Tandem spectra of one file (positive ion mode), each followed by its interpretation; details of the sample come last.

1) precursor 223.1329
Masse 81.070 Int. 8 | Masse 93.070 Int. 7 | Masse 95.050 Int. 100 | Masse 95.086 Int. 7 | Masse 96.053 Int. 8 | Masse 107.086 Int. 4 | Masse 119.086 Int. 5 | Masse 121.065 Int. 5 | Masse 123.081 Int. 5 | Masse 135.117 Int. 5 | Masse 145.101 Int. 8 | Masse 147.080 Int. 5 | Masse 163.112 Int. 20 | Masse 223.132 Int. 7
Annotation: The ion is C13H19O3+. Estimated probability 0.99. RT 207 s.

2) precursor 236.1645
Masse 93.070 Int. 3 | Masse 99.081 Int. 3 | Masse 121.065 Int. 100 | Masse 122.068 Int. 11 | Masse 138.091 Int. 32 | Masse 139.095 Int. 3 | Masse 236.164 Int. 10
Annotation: C14H21NO2, [M+H]+, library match (level 2). SMILES CCCCCC(=O)NCCc1ccc(O)cc1. RT 209 s.

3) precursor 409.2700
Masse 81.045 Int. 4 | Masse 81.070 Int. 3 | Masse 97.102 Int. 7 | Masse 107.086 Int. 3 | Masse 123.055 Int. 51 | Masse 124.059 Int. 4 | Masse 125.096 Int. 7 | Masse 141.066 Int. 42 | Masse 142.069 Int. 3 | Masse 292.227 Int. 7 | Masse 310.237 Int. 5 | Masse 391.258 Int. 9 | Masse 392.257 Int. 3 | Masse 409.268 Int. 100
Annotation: Level 4: C22H36N2O5 | [M+H]+. RT 212 s.

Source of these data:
Organism listed for the study: Homo sapiens
MS platform: Q Exactive
Preparation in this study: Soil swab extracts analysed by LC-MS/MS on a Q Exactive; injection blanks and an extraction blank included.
Run details: treatment: corpse decomposition; material: soil beneath corpse left hip; setting: pine forest; health: post rupture; time: 14 days since placement
Dataset: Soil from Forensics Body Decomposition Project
